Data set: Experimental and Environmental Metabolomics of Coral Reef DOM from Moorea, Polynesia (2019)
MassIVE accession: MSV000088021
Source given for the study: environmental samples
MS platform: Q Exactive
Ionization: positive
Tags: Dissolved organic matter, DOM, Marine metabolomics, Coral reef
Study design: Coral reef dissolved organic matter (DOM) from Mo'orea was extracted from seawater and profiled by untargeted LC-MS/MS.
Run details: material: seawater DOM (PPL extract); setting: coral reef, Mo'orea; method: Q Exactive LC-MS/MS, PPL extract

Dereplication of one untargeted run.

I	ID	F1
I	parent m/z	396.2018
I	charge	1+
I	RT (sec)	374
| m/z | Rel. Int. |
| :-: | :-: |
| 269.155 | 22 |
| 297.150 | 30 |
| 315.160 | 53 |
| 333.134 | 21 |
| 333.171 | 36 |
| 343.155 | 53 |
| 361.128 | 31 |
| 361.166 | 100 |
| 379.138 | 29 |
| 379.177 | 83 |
Likely formula C20H26O7 ([M+NH4]+, ion C20H30NO7+).

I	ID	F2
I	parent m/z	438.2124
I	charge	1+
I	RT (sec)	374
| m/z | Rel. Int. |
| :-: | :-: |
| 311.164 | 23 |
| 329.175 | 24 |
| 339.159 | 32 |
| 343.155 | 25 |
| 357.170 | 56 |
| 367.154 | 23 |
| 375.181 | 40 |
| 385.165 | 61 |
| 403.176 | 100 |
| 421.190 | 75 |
Likely formula C22H28O8 ([M+NH4]+, ion C22H32NO8+).

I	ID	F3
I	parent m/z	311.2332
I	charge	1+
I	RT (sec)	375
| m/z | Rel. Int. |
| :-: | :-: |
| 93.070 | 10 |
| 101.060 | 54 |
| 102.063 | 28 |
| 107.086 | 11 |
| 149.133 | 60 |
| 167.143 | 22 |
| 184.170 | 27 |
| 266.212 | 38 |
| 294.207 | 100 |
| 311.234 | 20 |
Tentative composition C17H31N2O3+.

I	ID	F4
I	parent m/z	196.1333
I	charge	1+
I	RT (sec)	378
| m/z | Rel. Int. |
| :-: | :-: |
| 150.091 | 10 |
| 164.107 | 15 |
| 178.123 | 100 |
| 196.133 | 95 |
Ion formula C11H18NO2+; adduct and structure open.

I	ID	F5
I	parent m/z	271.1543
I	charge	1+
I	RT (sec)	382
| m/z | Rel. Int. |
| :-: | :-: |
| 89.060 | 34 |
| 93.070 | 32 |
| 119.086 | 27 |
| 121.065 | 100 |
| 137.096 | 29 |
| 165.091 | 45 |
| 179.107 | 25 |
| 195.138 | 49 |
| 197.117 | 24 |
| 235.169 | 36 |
Fragment formulas: 195.138 C12H19O2+, 165.091 C10H13O2+, 137.096 C9H13O+, 121.065 C8H9O+, 93.070 C7H9+, 89.060 C4H9O2+. Ion formula C14H23O5+; adduct and structure open.

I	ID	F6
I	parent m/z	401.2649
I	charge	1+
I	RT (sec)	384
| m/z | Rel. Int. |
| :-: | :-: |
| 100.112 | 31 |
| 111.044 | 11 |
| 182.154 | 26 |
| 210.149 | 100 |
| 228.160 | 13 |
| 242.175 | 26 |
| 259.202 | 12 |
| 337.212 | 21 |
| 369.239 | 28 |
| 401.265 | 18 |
Likely formula C20H36N2O6 ([M+H]+, ion C20H37N2O6+). Class: Fatty Acyls.
Structure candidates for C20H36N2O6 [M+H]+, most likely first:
  0.24 COC(=O)CCCCC(=O)NCCCCCCNC(=O)CCCCC(=O)OC
  0.03 O=C(O)CCCCCC(=O)NCCCCCCNC(=O)CCCCCC(=O)O
  0.73 other

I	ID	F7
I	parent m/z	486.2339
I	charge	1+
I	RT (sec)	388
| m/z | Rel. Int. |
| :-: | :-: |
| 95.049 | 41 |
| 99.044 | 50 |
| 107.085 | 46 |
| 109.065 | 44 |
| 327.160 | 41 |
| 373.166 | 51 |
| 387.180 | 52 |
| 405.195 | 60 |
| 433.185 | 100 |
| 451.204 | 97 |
Fragment formulas: 433.185 C23H29O8+, 387.180 C22H27O6+, 373.166 C21H25O6+. Likely formula C23H32O10 ([M+NH4]+, ion C23H36NO10+).

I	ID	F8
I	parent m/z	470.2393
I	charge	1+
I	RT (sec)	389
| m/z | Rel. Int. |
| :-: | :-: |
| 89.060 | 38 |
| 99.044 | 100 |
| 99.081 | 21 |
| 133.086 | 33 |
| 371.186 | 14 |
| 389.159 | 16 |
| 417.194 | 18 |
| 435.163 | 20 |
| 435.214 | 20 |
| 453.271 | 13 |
Fragment formulas: 389.159 C21H25O7+, 371.186 C22H27O5+, 133.086 C6H13O3+, 99.081 C6H11O+, 99.044 C5H7O2+, 89.060 C4H9O2+. Likely formula C23H32O9 ([M+NH4]+, ion C23H36NO9+).

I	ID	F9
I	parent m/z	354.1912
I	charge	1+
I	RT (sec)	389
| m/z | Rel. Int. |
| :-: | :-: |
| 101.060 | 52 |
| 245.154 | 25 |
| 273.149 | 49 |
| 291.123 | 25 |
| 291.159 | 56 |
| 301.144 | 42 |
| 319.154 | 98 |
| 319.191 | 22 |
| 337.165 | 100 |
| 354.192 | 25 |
Ion formula C18H28NO6+; adduct and structure open.

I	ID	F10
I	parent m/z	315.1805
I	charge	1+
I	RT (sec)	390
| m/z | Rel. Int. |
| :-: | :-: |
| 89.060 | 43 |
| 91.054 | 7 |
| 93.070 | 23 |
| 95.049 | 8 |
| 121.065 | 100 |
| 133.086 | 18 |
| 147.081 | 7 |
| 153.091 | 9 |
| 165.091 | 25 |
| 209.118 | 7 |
Ion formula C16H27O6+; adduct and structure open. Class: Phenol ethers.

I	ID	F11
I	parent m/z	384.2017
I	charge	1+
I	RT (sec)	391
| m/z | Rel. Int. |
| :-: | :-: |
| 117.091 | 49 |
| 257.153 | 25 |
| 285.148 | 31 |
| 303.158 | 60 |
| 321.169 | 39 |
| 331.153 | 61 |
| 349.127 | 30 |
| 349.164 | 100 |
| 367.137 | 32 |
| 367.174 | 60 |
Likely formula C19H26O7 ([M+NH4]+, ion C19H30NO7+).

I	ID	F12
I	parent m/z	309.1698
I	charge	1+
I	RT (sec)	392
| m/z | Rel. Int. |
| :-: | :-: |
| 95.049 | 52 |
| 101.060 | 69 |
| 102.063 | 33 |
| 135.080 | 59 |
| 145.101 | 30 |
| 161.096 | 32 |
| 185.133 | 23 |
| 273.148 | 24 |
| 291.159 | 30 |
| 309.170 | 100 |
Main product ions: 135.080 C9H11O+, 101.060 C5H9O2+, 95.049 C6H7O+. Likely formula C17H24O5 ([M+H]+, ion C17H25O5+).

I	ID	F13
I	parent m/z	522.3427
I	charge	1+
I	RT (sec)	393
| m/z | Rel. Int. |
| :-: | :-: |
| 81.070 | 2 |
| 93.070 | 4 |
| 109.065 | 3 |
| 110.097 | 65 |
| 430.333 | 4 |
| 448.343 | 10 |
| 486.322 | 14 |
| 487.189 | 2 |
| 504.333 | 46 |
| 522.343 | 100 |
Fragment formulas: 504.333 C29H46NO6+, 486.322 C29H44NO5+, 448.343 C27H46NO4+, 430.333 C27H44NO3+, 110.097 C7H12N+, 93.070 C7H9+. Ion formula C29H48NO7+; adduct and structure open.

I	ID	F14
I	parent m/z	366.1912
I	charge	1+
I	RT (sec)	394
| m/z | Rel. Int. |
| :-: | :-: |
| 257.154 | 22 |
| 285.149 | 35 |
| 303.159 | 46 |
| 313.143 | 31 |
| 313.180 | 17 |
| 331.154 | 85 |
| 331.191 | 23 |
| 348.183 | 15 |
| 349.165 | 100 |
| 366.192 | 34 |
Ion formula C19H28NO6+; adduct and structure open.

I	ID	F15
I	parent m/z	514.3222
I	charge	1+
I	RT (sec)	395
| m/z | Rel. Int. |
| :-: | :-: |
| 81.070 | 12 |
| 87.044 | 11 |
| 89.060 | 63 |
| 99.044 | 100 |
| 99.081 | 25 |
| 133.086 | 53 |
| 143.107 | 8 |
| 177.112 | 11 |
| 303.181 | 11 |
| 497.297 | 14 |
Main product ions: 497.297 C23H45O11+, 133.086 C6H13O3+, 99.081 C6H11O+, 99.044 C5H7O2+, 89.060 C4H9O2+, 81.070 C6H9+. Likely formula C23H44O11 ([M+NH4]+, ion C23H48NO11+).

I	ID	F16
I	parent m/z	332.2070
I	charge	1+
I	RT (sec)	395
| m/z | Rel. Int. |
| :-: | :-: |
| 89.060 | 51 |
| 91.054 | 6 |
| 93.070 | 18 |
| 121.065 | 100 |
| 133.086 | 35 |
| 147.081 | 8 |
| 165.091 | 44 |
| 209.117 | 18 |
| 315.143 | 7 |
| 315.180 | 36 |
Fragment formulas: 121.065 C8H9O+, 89.060 C4H9O2+. Likely formula C16H26O6 ([M+NH4]+, ion C16H30NO6+).
Structure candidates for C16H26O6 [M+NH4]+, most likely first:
  0.44 2-[2-[2-[2-(2-phenoxyethoxy)ethoxy]ethoxy]ethoxy]ethanol, OCCOCCOCCOCCOCCOc1ccccc1
  0.03 2,5,8,11,14,17-hexaoxabicyclo[16.4.0]docosa-19,21-diene, C1=CC2OCCOCCOCCOCCOCCOC2C=C1
  0.53 other

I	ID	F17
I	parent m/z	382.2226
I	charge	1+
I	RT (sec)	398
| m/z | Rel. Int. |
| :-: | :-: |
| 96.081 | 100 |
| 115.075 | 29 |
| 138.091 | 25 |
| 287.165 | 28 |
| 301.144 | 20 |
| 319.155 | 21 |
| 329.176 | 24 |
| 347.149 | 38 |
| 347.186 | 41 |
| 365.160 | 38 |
Ion formula C20H32NO6+; adduct and structure open.

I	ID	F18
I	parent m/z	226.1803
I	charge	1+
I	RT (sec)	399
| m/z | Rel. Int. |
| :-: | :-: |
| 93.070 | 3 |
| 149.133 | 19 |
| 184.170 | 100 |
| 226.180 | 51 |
Ion formula C13H24NO2+; adduct and structure open.
Structure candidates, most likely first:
  0.42 11-acetamidoundecanoic acid, CC(=O)NCCCCCCCCCCC(=O)O as [M+H-H2O]+
  0.04 1-acetyl-azacyclododecan-2-one, CC(=O)N1CCCCCCCCCCC1=O as [M+H]+
  0.54 other

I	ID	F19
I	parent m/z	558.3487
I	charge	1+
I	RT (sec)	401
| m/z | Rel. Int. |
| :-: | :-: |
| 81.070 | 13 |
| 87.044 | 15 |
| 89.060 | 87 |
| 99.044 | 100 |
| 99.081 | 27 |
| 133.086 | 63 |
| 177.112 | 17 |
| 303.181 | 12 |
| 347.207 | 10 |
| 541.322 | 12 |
Likely formula C25H48O12 ([M+NH4]+, ion C25H52NO12+).

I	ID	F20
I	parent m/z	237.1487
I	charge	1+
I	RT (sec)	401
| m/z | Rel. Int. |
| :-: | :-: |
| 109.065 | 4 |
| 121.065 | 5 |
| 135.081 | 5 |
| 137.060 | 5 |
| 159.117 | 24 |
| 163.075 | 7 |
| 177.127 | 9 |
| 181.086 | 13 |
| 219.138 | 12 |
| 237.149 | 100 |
Likely formula C14H20O3 ([M+H]+, ion C14H21O3+).

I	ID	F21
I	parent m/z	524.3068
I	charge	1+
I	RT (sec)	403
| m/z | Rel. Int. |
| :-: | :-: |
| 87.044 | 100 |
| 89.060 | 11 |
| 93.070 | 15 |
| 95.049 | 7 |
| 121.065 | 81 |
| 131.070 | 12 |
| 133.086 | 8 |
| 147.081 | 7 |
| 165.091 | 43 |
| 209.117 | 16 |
Fragment formulas: 209.117 C12H17O3+, 165.091 C10H13O2+, 121.065 C8H9O+, 87.044 C4H7O2+. Tentative composition C24H46NO11+.

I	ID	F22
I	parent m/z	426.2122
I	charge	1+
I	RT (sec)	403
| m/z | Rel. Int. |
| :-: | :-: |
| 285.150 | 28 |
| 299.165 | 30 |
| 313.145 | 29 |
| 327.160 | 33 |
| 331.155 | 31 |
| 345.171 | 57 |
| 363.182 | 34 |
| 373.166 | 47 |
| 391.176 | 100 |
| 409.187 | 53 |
Fragment formulas: 409.187 C21H29O8+, 391.176 C21H27O7+, 373.166 C21H25O6+, 345.171 C20H25O5+. Likely formula C21H28O8 ([M+NH4]+, ion C21H32NO8+).

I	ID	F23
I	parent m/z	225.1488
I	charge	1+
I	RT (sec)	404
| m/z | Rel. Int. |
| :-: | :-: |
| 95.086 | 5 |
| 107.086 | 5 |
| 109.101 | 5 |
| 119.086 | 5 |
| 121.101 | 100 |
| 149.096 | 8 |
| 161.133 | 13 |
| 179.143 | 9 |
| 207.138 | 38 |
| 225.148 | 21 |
Peaks explained: 207.138 C13H19O2+, 179.143 C12H19O+, 161.133 C12H17+, 121.101 C9H13+. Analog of 2-Methyl-3-methoxy-4-phenylbutyric acid (COC(Cc1ccccc1)C(C)C(=O)O); mass difference +16.0313, +CH4. So [M+H]+ of C13H20O3. The link is tentative.

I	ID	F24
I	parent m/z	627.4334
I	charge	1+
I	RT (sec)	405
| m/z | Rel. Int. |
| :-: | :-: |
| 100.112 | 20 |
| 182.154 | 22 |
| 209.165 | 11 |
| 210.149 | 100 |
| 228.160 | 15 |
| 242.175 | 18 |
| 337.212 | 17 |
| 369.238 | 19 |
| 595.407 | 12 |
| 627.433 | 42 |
Peaks explained: 369.238 C19H33N2O5+, 210.149 C12H20NO2+, 182.154 C11H20NO+, 100.112 C6H14N+. Likely formula C32H58N4O8 ([M+H]+, ion C32H59N4O8+). Class: Fatty Acyls.

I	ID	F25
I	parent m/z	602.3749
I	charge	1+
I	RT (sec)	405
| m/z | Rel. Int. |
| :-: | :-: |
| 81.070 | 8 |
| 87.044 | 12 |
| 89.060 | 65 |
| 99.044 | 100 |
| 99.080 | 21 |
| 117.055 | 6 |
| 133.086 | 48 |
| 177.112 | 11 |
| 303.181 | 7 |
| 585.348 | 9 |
Fragments: 133.086 C6H13O3+, 99.044 C5H7O2+, 89.060 C4H9O2+. Likely formula C27H52O13 ([M+NH4]+, ion C27H56NO13+).

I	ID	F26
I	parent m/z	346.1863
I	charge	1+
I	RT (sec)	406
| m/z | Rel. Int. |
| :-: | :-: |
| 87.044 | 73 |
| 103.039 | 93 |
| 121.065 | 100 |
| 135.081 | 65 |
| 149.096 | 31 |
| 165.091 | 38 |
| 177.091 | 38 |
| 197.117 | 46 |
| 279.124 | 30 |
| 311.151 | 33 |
Likely formula C16H24O7 ([M+NH4]+, ion C16H28NO7+).
Structure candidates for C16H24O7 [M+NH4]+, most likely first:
  0.22 O=C(O)COCCOCCOCCOCCOc1ccccc1
  0.78 other

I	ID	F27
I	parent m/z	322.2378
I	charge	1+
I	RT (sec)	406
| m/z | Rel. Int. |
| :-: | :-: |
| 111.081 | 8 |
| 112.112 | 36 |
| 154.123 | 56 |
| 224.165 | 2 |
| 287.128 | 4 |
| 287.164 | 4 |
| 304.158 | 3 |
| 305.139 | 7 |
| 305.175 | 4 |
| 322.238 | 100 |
Assigned ions: 154.123 C9H16NO+, 112.112 C7H14N+, 111.081 C7H11O+. Ion formula C19H32NO3+; adduct and structure open.

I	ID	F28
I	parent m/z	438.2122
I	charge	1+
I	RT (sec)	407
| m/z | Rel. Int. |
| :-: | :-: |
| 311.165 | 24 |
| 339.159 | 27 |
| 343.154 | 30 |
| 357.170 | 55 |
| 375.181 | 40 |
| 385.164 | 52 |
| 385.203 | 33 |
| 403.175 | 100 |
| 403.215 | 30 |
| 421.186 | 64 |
Fragment formulas: 421.186 C22H29O8+, 403.175 C22H27O7+, 385.164 C22H25O6+, 375.181 C21H27O6+, 357.170 C21H25O5+, 343.154 C20H23O5+. Likely formula C22H28O8 ([M+NH4]+, ion C22H32NO8+).

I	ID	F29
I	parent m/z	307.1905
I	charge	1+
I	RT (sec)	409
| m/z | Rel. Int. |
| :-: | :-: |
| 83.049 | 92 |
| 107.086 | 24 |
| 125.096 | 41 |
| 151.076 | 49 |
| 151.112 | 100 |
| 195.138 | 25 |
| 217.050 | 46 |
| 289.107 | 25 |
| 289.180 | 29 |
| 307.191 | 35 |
Fragment formulas: 151.112 C10H15O+, 151.076 C9H11O2+, 125.096 C8H13O+, 83.049 C5H7O+. Ion formula C18H27O4+; adduct and structure open.

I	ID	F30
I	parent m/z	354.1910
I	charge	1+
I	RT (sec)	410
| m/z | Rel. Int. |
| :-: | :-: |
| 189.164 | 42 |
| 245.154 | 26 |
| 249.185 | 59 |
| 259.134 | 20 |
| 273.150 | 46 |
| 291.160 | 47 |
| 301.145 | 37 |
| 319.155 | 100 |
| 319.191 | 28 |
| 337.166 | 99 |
Main product ions: 337.166 C18H25O6+, 319.155 C18H23O5+, 291.160 C17H23O4+, 273.150 C17H21O3+, 249.185 C16H25O2+, 189.164 C14H21+. Likely formula C18H24O6 ([M+NH4]+, ion C18H28NO6+).

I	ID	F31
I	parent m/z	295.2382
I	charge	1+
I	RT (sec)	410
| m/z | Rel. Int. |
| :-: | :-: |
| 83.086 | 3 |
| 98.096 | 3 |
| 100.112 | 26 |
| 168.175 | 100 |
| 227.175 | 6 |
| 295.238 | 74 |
Ion formula C17H31N2O2+; adduct and structure open.

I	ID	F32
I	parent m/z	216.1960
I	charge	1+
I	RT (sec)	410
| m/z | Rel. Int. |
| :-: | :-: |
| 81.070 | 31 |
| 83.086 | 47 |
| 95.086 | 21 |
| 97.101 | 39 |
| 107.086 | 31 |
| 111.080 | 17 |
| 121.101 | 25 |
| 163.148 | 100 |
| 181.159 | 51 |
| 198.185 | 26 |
Ion formula C12H26NO2+; adduct and structure open.

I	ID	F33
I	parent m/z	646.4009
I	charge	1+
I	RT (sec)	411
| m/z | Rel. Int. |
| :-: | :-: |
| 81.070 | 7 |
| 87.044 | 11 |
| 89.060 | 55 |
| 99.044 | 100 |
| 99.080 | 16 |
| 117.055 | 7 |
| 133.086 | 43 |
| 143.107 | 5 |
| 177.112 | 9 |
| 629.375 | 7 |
Likely formula C29H56O14 ([M+NH4]+, ion C29H60NO14+). Class: Carboxylic acids and derivatives.
Structure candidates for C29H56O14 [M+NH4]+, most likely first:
  0.21 C#CCOCCOCCOCCOCCOCCOCCOCCOCCOCCOCCOCCOCCOCCO
  0.79 other

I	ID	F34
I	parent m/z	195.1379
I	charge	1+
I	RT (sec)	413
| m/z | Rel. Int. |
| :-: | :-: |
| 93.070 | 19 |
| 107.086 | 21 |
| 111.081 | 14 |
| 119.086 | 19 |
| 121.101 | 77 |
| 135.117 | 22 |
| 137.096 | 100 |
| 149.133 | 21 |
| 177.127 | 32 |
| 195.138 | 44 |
Ion formula C12H19O2+; adduct and structure open. Co-elutes with F29, which gives this ion as a fragment: possibly formed in the source.

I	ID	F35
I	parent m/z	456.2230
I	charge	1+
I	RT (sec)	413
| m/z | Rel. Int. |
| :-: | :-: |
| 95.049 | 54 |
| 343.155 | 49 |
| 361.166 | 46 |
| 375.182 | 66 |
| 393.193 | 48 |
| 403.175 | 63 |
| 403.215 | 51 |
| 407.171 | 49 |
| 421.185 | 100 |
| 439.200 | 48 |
Assigned ions: 421.185 C22H29O8+, 375.182 C21H27O6+. Likely formula C22H30O9 ([M+NH4]+, ion C22H34NO9+).

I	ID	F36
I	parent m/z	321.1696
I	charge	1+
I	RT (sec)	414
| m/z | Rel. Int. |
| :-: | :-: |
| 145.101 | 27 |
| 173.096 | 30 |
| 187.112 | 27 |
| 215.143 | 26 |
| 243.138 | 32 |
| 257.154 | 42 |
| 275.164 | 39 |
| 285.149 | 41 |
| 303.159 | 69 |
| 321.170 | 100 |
Ion formula C18H25O5+; adduct and structure open.

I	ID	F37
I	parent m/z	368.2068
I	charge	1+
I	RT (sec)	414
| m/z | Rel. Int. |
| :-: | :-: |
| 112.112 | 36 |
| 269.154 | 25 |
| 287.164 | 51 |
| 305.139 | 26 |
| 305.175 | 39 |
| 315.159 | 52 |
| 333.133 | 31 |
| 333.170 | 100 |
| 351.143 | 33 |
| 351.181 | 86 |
Ion formula C19H30NO6+; adduct and structure open.

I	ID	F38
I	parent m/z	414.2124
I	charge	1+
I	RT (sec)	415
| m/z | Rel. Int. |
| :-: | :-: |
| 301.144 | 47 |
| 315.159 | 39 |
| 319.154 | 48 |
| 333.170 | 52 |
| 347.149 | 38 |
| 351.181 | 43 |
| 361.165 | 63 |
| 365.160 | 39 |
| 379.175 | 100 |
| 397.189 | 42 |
Likely formula C20H28O8 ([M+NH4]+, ion C20H32NO8+).
